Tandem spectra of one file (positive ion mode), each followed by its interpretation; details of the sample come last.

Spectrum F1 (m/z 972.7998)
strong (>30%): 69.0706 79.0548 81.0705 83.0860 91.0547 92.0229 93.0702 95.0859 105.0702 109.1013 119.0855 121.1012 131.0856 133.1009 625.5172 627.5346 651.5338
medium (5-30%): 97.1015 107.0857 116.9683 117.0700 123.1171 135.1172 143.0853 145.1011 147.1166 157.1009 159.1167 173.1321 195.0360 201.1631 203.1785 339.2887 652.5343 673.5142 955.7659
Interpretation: Ion formula C63H106NO6+; adduct and structure open. RT = 18.1 min.
Annotated peaks: 627.5346 C41H71O4+; 173.1321 C13H17+; 159.1167 C12H15+; 157.1009 C12H13+; 147.1166 C11H15+; 145.1011 C11H13+; 143.0853 C11H11+; 135.1172 C10H15+; 133.1009 C10H13+; 131.0856 C10H11+; 123.1171 C9H15+; 121.1012 C9H13+; 119.0855 C9H11+; 117.0700 C9H9+; 109.1013 C8H13+; 107.0857 C8H11+; 105.0702 C8H9+; 97.1015 C7H13+; 95.0859 C7H11+; 93.0702 C7H9+; 91.0547 C7H7+; 83.0860 C6H11+; 81.0705 C6H9+; 79.0548 C6H7+; 69.0706 C5H9+

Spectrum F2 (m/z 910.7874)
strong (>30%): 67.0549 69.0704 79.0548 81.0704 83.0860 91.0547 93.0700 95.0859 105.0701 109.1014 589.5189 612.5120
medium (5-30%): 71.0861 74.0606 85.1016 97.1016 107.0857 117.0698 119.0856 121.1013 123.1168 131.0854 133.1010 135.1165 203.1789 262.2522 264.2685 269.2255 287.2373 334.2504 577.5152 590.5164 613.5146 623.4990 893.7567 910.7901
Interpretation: Ion formula C58H104NO6+; adduct and structure open. Class: Glycerolipids. RT = 18.4 min.
Annotated peaks: 910.7901 C58H104NO6+ (precursor); 612.5120 C40H68O4+•; 590.5164 C37H68NO4+; 589.5189 C38H69O4+; 334.2504 C21H34O3+•; 287.2373 C20H31O+; 264.2685 C18H34N+; 203.1789 C15H23+; 135.1165 C10H15+; 133.1010 C10H13+; 131.0854 C10H11+; 123.1168 C9H15+; 121.1013 C9H13+; 119.0856 C9H11+; 117.0698 C9H9+; 109.1014 C8H13+; 107.0857 C8H11+; 105.0701 C8H9+; 97.1016 C7H13+; 95.0859 C7H11+; 93.0700 C7H9+; 91.0547 C7H7+; 85.1016 C6H13+; 83.0860 C6H11+; 81.0704 C6H9+; 79.0548 C6H7+; 71.0861 C5H11+; 69.0704 C5H9+; 67.0549 C5H7+

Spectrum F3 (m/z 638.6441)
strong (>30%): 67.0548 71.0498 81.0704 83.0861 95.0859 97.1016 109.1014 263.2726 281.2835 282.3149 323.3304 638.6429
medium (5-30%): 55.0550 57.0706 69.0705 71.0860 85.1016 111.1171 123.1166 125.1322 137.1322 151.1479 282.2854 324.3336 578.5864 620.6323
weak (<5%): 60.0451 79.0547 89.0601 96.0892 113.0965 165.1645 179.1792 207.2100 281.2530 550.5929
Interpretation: Level 4: C41H83NO3 | [M+H]+. RT = 18.5 min.
Annotated peaks: 638.6429 C41H84NO3+ (precursor); 281.2835 C19H37O+; 151.1479 C11H19+; 137.1322 C10H17+; 125.1322 C9H17+; 123.1166 C9H15+; 111.1171 C8H15+; 109.1014 C8H13+; 97.1016 C7H13+; 95.0859 C7H11+; 85.1016 C6H13+; 83.0861 C6H11+; 81.0704 C6H9+; 71.0860 C5H11+; 71.0498 C4H7O+; 69.0705 C5H9+; 67.0548 C5H7+; 57.0706 C4H9+; 55.0550 C4H7+

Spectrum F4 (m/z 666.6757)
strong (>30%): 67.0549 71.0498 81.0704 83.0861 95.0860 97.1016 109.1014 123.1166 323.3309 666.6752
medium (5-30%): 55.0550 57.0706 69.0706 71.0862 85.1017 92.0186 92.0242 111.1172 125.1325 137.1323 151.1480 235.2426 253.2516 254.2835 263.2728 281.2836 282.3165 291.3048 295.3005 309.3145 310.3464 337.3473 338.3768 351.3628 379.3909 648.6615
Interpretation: Ion C43H88NO3+; neutral C43H87NO3, RDBE 1; structure open. RT = 18.9 min.
Annotated peaks: 666.6752 C43H88NO3+ (precursor); 351.3628 C24H47O+; 337.3473 C23H45O+; 323.3309 C22H43O+; 295.3005 C20H39O+; 291.3048 C21H39+; 282.3165 C19H40N+; 281.2836 C19H37O+; 235.2426 C17H31+; 151.1480 C11H19+; 137.1323 C10H17+; 125.1325 C9H17+; 123.1166 C9H15+; 111.1172 C8H15+; 109.1014 C8H13+; 97.1016 C7H13+; 95.0860 C7H11+; 85.1017 C6H13+; 83.0861 C6H11+; 81.0704 C6H9+; 71.0862 C5H11+; 71.0498 C4H7O+; 69.0706 C5H9+; 67.0549 C5H7+; 57.0706 C4H9+; 55.0550 C4H7+

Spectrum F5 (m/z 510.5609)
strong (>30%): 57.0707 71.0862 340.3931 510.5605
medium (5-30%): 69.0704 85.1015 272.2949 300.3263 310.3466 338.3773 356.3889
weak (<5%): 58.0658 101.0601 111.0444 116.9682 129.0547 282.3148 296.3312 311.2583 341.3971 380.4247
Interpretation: Ion formula C34H72NO+; adduct and structure open. RT = 19.1 min.
Annotated peaks: 510.5605 C34H72NO+ (precursor); 356.3889 C23H50NO+; 310.3466 C21H44N+; 300.3263 C19H42NO+; 272.2949 C17H38NO+; 85.1015 C6H13+; 71.0862 C5H11+; 69.0704 C5H9+; 57.0707 C4H9+

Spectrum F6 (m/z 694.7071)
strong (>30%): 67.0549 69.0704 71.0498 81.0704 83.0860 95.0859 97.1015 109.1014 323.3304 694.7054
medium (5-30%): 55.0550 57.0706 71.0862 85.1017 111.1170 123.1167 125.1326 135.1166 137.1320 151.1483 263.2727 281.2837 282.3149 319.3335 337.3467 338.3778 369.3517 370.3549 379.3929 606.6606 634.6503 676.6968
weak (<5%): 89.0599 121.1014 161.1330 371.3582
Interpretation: Ion C45H92NO3+; neutral C45H91NO3, RDBE 1; structure open. RT = 19.2 min.
Annotated peaks: 694.7054 C45H92NO3+ (precursor); 676.6968 C45H90NO2+ (loss of H2O); 634.6503 C42H84NO2+ (loss of C3H8O); 369.3517 C27H45+; 338.3778 C23H48N+; 337.3467 C23H45O+; 281.2837 C19H37O+; 151.1483 C11H19+; 137.1320 C10H17+; 135.1166 C10H15+; 125.1326 C9H17+; 123.1167 C9H15+; 111.1170 C8H15+; 109.1014 C8H13+; 97.1015 C7H13+; 95.0859 C7H11+; 85.1017 C6H13+; 83.0860 C6H11+; 81.0704 C6H9+; 71.0862 C5H11+; 71.0498 C4H7O+; 69.0704 C5H9+; 67.0549 C5H7+; 57.0706 C4H9+; 55.0550 C4H7+

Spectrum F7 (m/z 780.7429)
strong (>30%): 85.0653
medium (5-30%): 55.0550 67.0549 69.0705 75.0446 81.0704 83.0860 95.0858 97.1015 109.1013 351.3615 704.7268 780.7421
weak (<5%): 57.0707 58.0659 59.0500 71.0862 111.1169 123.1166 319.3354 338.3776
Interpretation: Ion formula C49H98NO5+; adduct and structure open. RT = 19.4 min.
Annotated peaks: 780.7421 C49H98NO5+ (precursor); 109.1013 C8H13+; 97.1015 C7H13+; 95.0858 C7H11+; 85.0653 C5H9O+; 83.0860 C6H11+; 81.0704 C6H9+; 75.0446 C3H7O2+; 69.0705 C5H9+; 67.0549 C5H7+; 55.0550 C4H7+

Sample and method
Organism or sample type: Homo sapiens
MS platform: Q-Exactive MS
Study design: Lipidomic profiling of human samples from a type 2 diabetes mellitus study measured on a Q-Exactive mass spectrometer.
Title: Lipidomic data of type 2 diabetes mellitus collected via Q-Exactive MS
